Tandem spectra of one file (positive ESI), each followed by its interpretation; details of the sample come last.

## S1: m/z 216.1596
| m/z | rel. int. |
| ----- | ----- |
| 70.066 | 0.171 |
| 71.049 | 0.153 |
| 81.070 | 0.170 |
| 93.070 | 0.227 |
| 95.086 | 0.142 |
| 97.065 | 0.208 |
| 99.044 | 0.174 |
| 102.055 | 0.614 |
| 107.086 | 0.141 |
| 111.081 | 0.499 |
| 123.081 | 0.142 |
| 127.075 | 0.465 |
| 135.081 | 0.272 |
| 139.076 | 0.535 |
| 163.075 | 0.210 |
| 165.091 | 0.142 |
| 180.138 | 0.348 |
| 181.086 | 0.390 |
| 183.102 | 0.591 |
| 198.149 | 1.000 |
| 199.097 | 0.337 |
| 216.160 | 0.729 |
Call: Ion C11H22NO3+, likely [M+H]+ of C11H21NO3; structure open. (p = 0.74). It comes off at 139 s.
Peak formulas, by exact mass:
  216.160 = C11H22NO3+ precursor
  198.149 = C11H20NO2+ loss of H2O
  180.138 = C11H18NO+ loss of 2 H2O
  139.076 = C8H11O2+ loss of C3H11NO
  135.081 = C9H11O+ loss of C2H11NO2
  127.075 = C7H11O2+ loss of C4H11NO
  123.081 = C8H11O+ loss of C3H11NO2
  111.081 = C7H11O+
  107.086 = C8H11+
  102.055 = C4H8NO2+
  99.044 = C5H7O2+
  97.065 = C6H9O+
  95.086 = C7H11+
  93.070 = C7H9+
  81.070 = C6H9+
  71.049 = C4H7O+
  70.066 = C4H8N+

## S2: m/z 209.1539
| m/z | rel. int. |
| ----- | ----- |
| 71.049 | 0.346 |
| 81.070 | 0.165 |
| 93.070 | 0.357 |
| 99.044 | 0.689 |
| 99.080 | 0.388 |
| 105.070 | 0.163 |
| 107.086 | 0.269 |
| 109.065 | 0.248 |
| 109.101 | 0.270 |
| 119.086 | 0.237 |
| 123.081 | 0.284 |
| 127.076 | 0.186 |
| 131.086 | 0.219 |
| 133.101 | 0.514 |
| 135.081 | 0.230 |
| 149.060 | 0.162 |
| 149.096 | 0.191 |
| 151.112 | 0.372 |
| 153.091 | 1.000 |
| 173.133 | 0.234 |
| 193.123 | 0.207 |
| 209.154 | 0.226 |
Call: The ion is C13H21O2+. (p = 1.00). It comes off at 151 s.
Peak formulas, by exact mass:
  209.154 = C13H21O2+ precursor
  193.123 = C12H17O2+ loss of CH4
  173.133 = C13H17+ loss of 2 H2O
  153.091 = C9H13O2+ loss of C4H8
  151.112 = C10H15O+ loss of C3H6O
  149.096 = C10H13O+ loss of C3H8O
  135.081 = C9H11O+ loss of C4H10O
  133.101 = C10H13+ loss of C3H8O2
  131.086 = C10H11+ loss of C3H10O2
  127.076 = C7H11O2+ loss of C6H10
  123.081 = C8H11O+ loss of C5H10O
  119.086 = C9H11+ loss of C4H10O2
  109.101 = C8H13+
  109.065 = C7H9O+
  107.086 = C8H11+
  105.070 = C8H9+
  99.080 = C6H11O+
  99.044 = C5H7O2+
  93.070 = C7H9+
  81.070 = C6H9+
  71.049 = C4H7O+

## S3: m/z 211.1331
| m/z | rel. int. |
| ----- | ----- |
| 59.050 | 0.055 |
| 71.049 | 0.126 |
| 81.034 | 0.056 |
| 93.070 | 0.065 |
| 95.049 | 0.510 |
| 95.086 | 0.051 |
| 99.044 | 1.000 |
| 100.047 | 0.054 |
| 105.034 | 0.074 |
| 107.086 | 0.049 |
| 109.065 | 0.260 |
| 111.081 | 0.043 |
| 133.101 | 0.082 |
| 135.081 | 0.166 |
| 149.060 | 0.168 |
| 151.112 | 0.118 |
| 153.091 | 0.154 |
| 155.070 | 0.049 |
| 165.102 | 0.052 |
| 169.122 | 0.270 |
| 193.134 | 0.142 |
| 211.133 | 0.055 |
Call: The ion is C12H19O3+. (p = 1.00). It comes off at 125 s.
Peak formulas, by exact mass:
  211.133 = C12H19O3+ precursor
  169.122 = C10H17O2+ loss of C2H2O
  155.070 = C8H11O3+ loss of C4H8
  153.091 = C9H13O2+ loss of C3H6O
  151.112 = C10H15O+ loss of C2H4O2
  149.060 = C9H9O2+ loss of C3H10O
  135.081 = C9H11O+ loss of C3H8O2
  133.101 = C10H13+ loss of C2H6O3
  111.081 = C7H11O+
  109.065 = C7H9O+
  107.086 = C8H11+
  105.034 = C7H5O+
  99.044 = C5H7O2+
  95.086 = C7H11+
  95.049 = C6H7O+
  93.070 = C7H9+
  81.034 = C5H5O+
  71.049 = C4H7O+
  59.050 = C3H7O+

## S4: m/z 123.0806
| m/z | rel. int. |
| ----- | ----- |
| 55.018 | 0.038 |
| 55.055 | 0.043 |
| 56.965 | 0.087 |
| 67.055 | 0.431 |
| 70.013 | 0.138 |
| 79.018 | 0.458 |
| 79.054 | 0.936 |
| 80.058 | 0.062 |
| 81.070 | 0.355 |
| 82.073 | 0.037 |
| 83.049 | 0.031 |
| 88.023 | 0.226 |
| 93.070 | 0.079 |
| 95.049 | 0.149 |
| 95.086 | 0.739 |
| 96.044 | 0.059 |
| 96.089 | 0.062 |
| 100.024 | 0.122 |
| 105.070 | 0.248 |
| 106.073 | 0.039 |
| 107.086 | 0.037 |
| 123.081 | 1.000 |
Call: The ion is C8H11O+. (p = 1.00). It comes off at 145 s.
Peak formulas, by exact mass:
  123.081 = C8H11O+ precursor
  105.070 = C8H9+ loss of H2O
  95.086 = C7H11+ loss of CO
  95.049 = C6H7O+ loss of C2H4
  93.070 = C7H9+ loss of CH2O
  81.070 = C6H9+ loss of C2H2O
  79.054 = C6H7+ loss of C2H4O
  79.018 = C5H3O+ loss of C3H8
  67.055 = C5H7+ loss of C3H4O
  55.055 = C4H7+ loss of C4H4O
  55.018 = C3H3O+ loss of C5H8

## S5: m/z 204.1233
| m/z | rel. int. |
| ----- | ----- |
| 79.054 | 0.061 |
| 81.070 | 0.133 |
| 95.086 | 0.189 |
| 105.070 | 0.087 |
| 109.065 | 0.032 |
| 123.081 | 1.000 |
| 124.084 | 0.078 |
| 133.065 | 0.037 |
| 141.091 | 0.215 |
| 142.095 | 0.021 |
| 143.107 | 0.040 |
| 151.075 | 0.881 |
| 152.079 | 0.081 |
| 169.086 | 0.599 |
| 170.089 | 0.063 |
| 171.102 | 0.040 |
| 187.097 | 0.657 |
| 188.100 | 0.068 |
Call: The ion is C9H18NO4+. (p = 1.00). It comes off at 134 s.
Peak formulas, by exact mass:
  187.097 = C9H15O4+ loss of NH3
  169.086 = C9H13O3+ loss of H2O + NH3
  151.075 = C9H11O2+ loss of 2 H2O + NH3
  143.107 = C8H15O2+ loss of CH3NO2
  141.091 = C8H13O2+ loss of CH5NO2
  123.081 = C8H11O+ loss of CH7NO3
  105.070 = C8H9+ loss of CH9NO4
  95.086 = C7H11+
  81.070 = C6H9+
  79.054 = C6H7+

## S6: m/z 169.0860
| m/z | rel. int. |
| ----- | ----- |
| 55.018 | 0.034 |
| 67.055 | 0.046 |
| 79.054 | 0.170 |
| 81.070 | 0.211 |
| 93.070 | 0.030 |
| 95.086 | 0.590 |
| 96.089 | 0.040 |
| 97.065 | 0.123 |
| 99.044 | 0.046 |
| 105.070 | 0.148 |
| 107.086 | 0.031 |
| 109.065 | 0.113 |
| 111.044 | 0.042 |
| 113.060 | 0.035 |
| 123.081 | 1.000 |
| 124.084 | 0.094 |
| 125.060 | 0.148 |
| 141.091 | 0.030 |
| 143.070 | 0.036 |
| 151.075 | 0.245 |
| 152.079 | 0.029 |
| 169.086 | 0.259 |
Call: The ion is C9H13O3+. (p = 1.00). It comes off at 135 s.
Peak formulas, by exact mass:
  169.086 = C9H13O3+ precursor
  151.075 = C9H11O2+ loss of H2O
  125.060 = C7H9O2+ loss of C2H4O
  123.081 = C8H11O+ loss of CH2O2
  111.044 = C6H7O2+ loss of C3H6O
  109.065 = C7H9O+ loss of C2H4O2
  105.070 = C8H9+ loss of CH2O2 + H2O
  99.044 = C5H7O2+ loss of C4H6O
  97.065 = C6H9O+ loss of C3H4O2
  95.086 = C7H11+ loss of C2H2O3
  81.070 = C6H9+ loss of C3H4O3
  79.054 = C6H7+ loss of C3H6O3
  67.055 = C5H7+

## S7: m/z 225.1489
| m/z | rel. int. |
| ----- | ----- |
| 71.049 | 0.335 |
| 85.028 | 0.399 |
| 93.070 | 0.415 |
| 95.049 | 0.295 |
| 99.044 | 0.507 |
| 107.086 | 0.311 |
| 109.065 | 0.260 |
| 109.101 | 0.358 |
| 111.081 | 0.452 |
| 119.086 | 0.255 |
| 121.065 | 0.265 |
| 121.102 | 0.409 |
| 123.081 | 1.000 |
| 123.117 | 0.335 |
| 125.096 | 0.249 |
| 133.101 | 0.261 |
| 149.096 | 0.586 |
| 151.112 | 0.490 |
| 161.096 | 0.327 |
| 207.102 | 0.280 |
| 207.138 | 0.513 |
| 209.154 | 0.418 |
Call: The ion is C13H21O3+. (p = 1.00). It comes off at 138 s.
Peak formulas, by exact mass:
  207.138 = C13H19O2+ loss of H2O
  161.096 = C11H13O+ loss of C2H8O2
  151.112 = C10H15O+ loss of C3H6O2
  149.096 = C10H13O+ loss of C3H8O2
  133.101 = C10H13+ loss of C3H8O3
  125.096 = C8H13O+
  123.117 = C9H15+
  123.081 = C8H11O+
  121.102 = C9H13+
  121.065 = C8H9O+
  119.086 = C9H11+
  111.081 = C7H11O+
  109.101 = C8H13+
  109.065 = C7H9O+
  107.086 = C8H11+
  99.044 = C5H7O2+
  95.049 = C6H7O+
  93.070 = C7H9+
  85.028 = C4H5O2+
  71.049 = C4H7O+

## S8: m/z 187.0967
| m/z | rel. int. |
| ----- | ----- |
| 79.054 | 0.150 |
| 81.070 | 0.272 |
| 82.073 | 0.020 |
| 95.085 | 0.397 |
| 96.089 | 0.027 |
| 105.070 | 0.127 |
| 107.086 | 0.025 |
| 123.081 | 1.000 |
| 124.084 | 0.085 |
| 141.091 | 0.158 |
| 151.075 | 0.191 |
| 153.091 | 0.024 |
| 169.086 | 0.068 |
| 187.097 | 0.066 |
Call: The ion is C9H15O4+. (p = 1.00). It comes off at 145 s.
Peak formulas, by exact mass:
  187.097 = C9H15O4+ precursor
  169.086 = C9H13O3+ loss of H2O
  151.075 = C9H11O2+ loss of 2 H2O
  141.091 = C8H13O2+ loss of CH2O2
  123.081 = C8H11O+ loss of CH2O2 + H2O
  105.070 = C8H9+ loss of CH6O4
  95.085 = C7H11+ loss of C2H4O4
  81.070 = C6H9+
  79.054 = C6H7+

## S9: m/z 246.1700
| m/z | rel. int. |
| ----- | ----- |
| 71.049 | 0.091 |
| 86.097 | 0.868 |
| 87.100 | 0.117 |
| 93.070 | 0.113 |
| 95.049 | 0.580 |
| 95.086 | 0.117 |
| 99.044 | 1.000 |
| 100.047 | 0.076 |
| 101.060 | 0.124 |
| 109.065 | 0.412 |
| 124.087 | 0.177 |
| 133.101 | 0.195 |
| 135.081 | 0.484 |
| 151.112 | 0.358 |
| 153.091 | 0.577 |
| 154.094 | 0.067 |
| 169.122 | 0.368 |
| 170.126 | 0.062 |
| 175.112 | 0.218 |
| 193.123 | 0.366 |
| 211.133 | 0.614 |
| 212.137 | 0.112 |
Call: The ion is C12H24NO4+. (p = 1.00). It comes off at 136 s.
Peak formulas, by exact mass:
  211.133 = C12H19O3+ loss of H2O + NH3
  193.123 = C12H17O2+ loss of 2 H2O + NH3
  175.112 = C12H15O+ loss of H9NO3
  169.122 = C10H17O2+ loss of C2H7NO2
  153.091 = C9H13O2+ loss of C3H11NO2
  151.112 = C10H15O+ loss of C2H9NO3
  135.081 = C9H11O+
  133.101 = C10H13+
  109.065 = C7H9O+
  101.060 = C5H9O2+
  99.044 = C5H7O2+
  95.086 = C7H11+
  95.049 = C6H7O+
  93.070 = C7H9+
  71.049 = C4H7O+

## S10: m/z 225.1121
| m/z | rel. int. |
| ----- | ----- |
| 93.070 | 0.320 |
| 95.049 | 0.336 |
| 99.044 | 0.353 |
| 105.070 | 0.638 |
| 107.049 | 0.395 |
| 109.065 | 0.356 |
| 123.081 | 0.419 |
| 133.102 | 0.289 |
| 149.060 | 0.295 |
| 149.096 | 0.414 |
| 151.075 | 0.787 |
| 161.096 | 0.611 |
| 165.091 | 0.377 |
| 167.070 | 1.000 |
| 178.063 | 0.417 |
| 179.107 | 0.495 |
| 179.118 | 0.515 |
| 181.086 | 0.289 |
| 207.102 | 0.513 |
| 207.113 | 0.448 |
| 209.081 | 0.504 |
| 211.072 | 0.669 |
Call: The ion is C12H17O4+. (p = 1.00). It comes off at 131 s.
Peak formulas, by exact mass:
  209.081 = C11H13O4+ loss of CH4
  207.102 = C12H15O3+ loss of H2O
  181.086 = C10H13O3+ loss of C2H4O
  179.107 = C11H15O2+ loss of CH2O2
  178.063 = C10H10O3+•
  167.070 = C9H11O3+ loss of C3H6O
  165.091 = C10H13O2+ loss of C2H4O2
  161.096 = C11H13O+ loss of CH2O2 + H2O
  151.075 = C9H11O2+ loss of C3H6O2
  149.096 = C10H13O+ loss of C2H4O3
  149.060 = C9H9O2+ loss of C3H8O2
  133.102 = C10H13+ loss of C2H4O4
  123.081 = C8H11O+
  109.065 = C7H9O+
  107.049 = C7H7O+
  105.070 = C8H9+
  99.044 = C5H7O2+
  95.049 = C6H7O+
  93.070 = C7H9+

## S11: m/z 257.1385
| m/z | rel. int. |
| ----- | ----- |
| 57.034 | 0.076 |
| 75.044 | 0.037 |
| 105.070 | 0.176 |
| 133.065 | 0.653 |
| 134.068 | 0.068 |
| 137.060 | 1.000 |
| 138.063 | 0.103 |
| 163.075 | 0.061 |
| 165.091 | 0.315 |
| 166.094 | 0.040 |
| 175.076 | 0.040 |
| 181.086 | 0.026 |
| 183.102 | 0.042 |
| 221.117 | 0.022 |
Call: The ion is C13H21O5+. (p = 0.99). It comes off at 142 s.
Peak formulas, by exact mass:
  183.102 = C10H15O3+ loss of C3H6O2
  165.091 = C10H13O2+ loss of C3H8O3
  163.075 = C10H11O2+ loss of C3H10O3
  137.060 = C8H9O2+
  133.065 = C9H9O+
  105.070 = C8H9+
  57.034 = C3H5O+

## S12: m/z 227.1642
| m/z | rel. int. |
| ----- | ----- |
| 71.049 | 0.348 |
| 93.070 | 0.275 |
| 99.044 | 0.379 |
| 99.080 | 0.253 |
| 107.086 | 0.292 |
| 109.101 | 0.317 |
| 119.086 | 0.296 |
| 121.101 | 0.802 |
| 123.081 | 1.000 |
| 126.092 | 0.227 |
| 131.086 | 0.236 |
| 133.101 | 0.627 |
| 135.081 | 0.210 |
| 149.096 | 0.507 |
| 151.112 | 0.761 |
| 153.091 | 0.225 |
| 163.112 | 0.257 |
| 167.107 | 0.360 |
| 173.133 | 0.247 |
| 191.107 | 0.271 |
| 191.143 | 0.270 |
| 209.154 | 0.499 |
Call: Ion C13H23O3+, likely [M+H]+ of C13H22O3; structure open. (p = 0.97). It comes off at 159 s.
Peak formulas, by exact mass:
  209.154 = C13H21O2+ loss of H2O
  191.143 = C13H19O+ loss of 2 H2O
  173.133 = C13H17+ loss of 3 H2O
  167.107 = C10H15O2+ loss of C3H8O
  163.112 = C11H15O+ loss of C2H8O2
  153.091 = C9H13O2+ loss of C4H10O
  151.112 = C10H15O+ loss of C3H8O2
  149.096 = C10H13O+ loss of C3H10O2
  133.101 = C10H13+ loss of C3H10O3
  131.086 = C10H11+ loss of C3H12O3
  123.081 = C8H11O+
  121.101 = C9H13+
  119.086 = C9H11+
  109.101 = C8H13+
  107.086 = C8H11+
  99.080 = C6H11O+
  99.044 = C5H7O2+
  93.070 = C7H9+
  71.049 = C4H7O+

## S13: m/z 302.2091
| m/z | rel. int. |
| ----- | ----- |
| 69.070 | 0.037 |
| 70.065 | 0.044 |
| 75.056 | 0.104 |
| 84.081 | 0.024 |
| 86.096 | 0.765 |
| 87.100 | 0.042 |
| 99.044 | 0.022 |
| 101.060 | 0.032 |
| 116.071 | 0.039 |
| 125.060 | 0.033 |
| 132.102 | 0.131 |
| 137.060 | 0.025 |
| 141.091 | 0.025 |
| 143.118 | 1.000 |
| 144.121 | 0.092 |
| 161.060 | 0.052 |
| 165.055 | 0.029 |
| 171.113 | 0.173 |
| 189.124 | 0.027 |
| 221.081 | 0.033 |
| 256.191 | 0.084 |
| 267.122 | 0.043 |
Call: Ion C14H28N3O4+, likely [M+H]+ of C14H27N3O4; structure open. (p = 0.97). It comes off at 153 s.
Peak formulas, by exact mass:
  171.113 = C8H15N2O2+
  161.060 = C10H9O2+
  143.118 = C7H15N2O+
  132.102 = C6H14NO2+
  86.096 = C5H12N+
  75.056 = C2H7N2O+
  70.065 = C4H8N+
Possible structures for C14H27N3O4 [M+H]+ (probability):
  17% Gly-Ile-Ile, CCC(C)C(NC(=O)C(NC(=O)CN)C(C)CC)C(=O)O
  5% Gly-Leu-Ile, CCC(C)C(NC(=O)C(CC(C)C)NC(=O)CN)C(=O)O
  4% Gly-Ile-Leu, CCC(C)C(NC(=O)CN)C(=O)NC(CC(C)C)C(=O)O
  74% something else

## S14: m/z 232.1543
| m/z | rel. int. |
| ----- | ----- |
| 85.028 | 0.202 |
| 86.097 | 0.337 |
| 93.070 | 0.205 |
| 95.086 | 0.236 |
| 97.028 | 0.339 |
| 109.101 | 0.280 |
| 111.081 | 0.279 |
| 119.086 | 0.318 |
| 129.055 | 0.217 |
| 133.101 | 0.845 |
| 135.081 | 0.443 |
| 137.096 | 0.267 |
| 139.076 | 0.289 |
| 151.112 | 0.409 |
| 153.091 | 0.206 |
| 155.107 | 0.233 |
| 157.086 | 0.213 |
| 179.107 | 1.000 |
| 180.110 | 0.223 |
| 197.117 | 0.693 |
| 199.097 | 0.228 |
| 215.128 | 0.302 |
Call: The ion is C11H22NO4+. (p = 1.00). It comes off at 145 s.
Peak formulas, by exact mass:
  215.128 = C11H19O4+ loss of NH3
  197.117 = C11H17O3+ loss of H2O + NH3
  179.107 = C11H15O2+ loss of 2 H2O + NH3
  157.086 = C8H13O3+ loss of C3H9NO
  155.107 = C9H15O2+ loss of C2H7NO2
  153.091 = C9H13O2+ loss of C2H9NO2
  151.112 = C10H15O+ loss of CH7NO3
  139.076 = C8H11O2+ loss of C3H11NO2
  137.096 = C9H13O+ loss of C2H9NO3
  135.081 = C9H11O+ loss of C2H11NO3
  133.101 = C10H13+ loss of CH9NO4
  129.055 = C6H9O3+
  119.086 = C9H11+
  111.081 = C7H11O+
  109.101 = C8H13+
  97.028 = C5H5O2+
  95.086 = C7H11+
  93.070 = C7H9+
  85.028 = C4H5O2+

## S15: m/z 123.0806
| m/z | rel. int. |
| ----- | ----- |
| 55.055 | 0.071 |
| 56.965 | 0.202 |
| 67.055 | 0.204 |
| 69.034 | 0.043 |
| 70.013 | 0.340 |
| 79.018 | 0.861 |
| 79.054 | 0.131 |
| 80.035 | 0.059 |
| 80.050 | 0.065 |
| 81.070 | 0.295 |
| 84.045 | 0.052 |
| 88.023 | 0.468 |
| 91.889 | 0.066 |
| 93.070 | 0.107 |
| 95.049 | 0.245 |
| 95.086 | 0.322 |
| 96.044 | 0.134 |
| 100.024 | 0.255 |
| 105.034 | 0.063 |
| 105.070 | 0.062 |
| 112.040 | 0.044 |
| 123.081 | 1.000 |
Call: Ion C8H11O+, likely [M+H]+ of C8H10O; structure open. (p = 0.94). It comes off at 130 s.
Peak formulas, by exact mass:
  123.081 = C8H11O+ precursor
  105.070 = C8H9+ loss of H2O
  95.086 = C7H11+ loss of CO
  95.049 = C6H7O+ loss of C2H4
  93.070 = C7H9+ loss of CH2O
  81.070 = C6H9+ loss of C2H2O
  79.054 = C6H7+ loss of C2H4O
  79.018 = C5H3O+ loss of C3H8
  69.034 = C4H5O+ loss of C4H6
  67.055 = C5H7+ loss of C3H4O
  55.055 = C4H7+ loss of C4H4O

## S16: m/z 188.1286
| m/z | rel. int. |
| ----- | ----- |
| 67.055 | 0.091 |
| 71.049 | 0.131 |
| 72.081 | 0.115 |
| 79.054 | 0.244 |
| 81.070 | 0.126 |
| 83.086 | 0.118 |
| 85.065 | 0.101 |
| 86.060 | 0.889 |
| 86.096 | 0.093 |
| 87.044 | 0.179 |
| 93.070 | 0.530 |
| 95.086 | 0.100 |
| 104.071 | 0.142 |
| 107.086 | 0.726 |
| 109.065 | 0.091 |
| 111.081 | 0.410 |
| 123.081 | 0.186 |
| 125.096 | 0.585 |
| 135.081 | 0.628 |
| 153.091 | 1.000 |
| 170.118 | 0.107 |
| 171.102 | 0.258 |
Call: The ion is C9H18NO3+. (p = 1.00). It comes off at 141 s.
Peak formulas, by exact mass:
  171.102 = C9H15O3+ loss of NH3
  170.118 = C9H16NO2+ loss of H2O
  153.091 = C9H13O2+ loss of H2O + NH3
  135.081 = C9H11O+ loss of 2 H2O + NH3
  125.096 = C8H13O+ loss of CH5NO2
  123.081 = C8H11O+ loss of CH7NO2
  111.081 = C7H11O+ loss of C2H7NO2
  109.065 = C7H9O+ loss of C2H9NO2
  107.086 = C8H11+ loss of CH7NO3
  95.086 = C7H11+ loss of C2H7NO3
  93.070 = C7H9+ loss of C2H9NO3
  87.044 = C4H7O2+
  85.065 = C5H9O+
  83.086 = C6H11+
  81.070 = C6H9+
  79.054 = C6H7+
  71.049 = C4H7O+
  67.055 = C5H7+

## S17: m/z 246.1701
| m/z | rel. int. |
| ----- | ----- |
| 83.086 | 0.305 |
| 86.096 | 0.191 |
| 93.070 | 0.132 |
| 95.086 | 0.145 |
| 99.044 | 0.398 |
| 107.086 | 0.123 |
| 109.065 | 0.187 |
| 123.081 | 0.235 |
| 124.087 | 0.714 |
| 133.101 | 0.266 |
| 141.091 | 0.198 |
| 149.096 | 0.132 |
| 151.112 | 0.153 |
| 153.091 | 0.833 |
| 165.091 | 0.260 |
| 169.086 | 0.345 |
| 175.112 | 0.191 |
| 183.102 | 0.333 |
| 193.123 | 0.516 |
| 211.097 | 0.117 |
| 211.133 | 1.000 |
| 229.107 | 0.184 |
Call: Ion C12H24NO4+, likely [M+NH4]+ of C12H20O4; structure open. (p = 0.98). It comes off at 151 s.
Peak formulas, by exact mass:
  211.133 = C12H19O3+ loss of H2O + NH3
  193.123 = C12H17O2+ loss of 2 H2O + NH3
  183.102 = C10H15O3+ loss of C2H9NO
  175.112 = C12H15O+ loss of H9NO3
  169.086 = C9H13O3+ loss of C3H11NO
  165.091 = C10H13O2+ loss of C2H11NO2
  153.091 = C9H13O2+ loss of C3H11NO2
  151.112 = C10H15O+ loss of C2H9NO3
  149.096 = C10H13O+ loss of C2H11NO3
  141.091 = C8H13O2+
  133.101 = C10H13+
  123.081 = C8H11O+
  109.065 = C7H9O+
  107.086 = C8H11+
  99.044 = C5H7O2+
  95.086 = C7H11+
  93.070 = C7H9+
  83.086 = C6H11+
Possible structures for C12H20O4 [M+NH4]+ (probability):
  6% CC(=O)CCC(=O)CCCCCCC(=O)O (in silico)
  4% 3-(5,6-dihydroxyheptyl)-4-methyl-2H-furan-5-one, CC1=C(CCCCC(O)C(C)O)COC1=O
  90% something else

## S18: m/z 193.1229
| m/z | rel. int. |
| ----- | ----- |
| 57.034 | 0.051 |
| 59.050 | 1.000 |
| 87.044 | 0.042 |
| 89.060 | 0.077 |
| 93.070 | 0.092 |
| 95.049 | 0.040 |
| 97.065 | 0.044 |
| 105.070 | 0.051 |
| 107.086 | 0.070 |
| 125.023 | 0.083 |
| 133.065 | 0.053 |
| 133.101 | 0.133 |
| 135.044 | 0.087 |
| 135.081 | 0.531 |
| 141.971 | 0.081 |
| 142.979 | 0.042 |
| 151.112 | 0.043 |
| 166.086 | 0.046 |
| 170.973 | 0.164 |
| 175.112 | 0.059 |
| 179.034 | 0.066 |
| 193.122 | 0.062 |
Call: The ion is C12H17O2+. (p = 1.00). It comes off at 135 s.
Peak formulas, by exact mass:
  193.122 = C12H17O2+ precursor
  175.112 = C12H15O+ loss of H2O
  151.112 = C10H15O+ loss of C2H2O
  135.081 = C9H11O+ loss of C3H6O
  135.044 = C8H7O2+ loss of C4H10
  133.101 = C10H13+ loss of C2H4O2
  133.065 = C9H9O+ loss of C3H8O
  107.086 = C8H11+ loss of C4H6O2
  105.070 = C8H9+ loss of C4H8O2
  97.065 = C6H9O+ loss of C6H8O
  95.049 = C6H7O+ loss of C6H10O
  93.070 = C7H9+
  87.044 = C4H7O2+
  59.050 = C3H7O+
  57.034 = C3H5O+
Possible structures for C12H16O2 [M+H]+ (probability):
  19% 4-Methyl-2-(1-phenylethyl)-1,3-dioxolane, CC1COC(C(C)c2ccccc2)O1
  81% something else

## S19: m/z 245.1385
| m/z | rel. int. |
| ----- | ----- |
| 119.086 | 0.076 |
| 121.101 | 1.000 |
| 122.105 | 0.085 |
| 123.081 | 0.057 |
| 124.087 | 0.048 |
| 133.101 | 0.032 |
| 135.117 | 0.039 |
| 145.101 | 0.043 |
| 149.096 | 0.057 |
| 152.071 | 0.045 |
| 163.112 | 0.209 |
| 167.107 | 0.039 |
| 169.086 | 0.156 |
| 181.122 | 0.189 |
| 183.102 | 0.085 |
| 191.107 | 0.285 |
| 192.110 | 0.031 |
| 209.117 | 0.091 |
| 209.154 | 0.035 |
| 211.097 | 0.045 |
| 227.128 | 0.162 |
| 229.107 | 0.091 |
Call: Ion C12H21O5+, likely [M+H]+ of C12H20O5; structure open. (p = 0.96). It comes off at 157 s.
Peak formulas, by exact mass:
  229.107 = C11H17O5+ loss of CH4
  227.128 = C12H19O4+ loss of H2O
  211.097 = C11H15O4+ loss of CH6O
  209.117 = C12H17O3+ loss of 2 H2O
  191.107 = C12H15O2+ loss of 3 H2O
  183.102 = C10H15O3+ loss of C2H6O2
  181.122 = C11H17O2+ loss of CH2O2 + H2O
  169.086 = C9H13O3+ loss of C3H8O2
  163.112 = C11H15O+ loss of CH6O4
  149.096 = C10H13O+ loss of C2H8O4
  145.101 = C11H13+
  123.081 = C8H11O+
  121.101 = C9H13+
  119.086 = C9H11+

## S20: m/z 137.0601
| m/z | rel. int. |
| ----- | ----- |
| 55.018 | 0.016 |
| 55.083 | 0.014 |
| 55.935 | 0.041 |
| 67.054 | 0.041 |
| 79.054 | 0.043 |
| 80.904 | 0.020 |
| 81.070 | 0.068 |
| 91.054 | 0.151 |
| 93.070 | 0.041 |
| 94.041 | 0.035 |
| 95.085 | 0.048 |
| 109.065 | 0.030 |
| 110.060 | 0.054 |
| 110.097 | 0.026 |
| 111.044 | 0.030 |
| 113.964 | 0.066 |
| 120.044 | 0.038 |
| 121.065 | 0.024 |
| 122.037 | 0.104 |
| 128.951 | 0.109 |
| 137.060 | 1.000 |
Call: The ion is C8H9O2+. (p = 0.99). It comes off at 128 s.
Peak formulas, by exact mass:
  137.060 = C8H9O2+ precursor
  122.037 = C7H6O2+•
  111.044 = C6H7O2+ loss of C2H2
  109.065 = C7H9O+ loss of CO
  94.041 = C6H6O+•
  93.070 = C7H9+ loss of CO2
  91.054 = C7H7+ loss of CH2O2
  81.070 = C6H9+ loss of C2O2
  79.054 = C6H7+ loss of C2H2O2
  67.054 = C5H7+ loss of C3H2O2
  55.018 = C3H3O+ loss of C5H6O

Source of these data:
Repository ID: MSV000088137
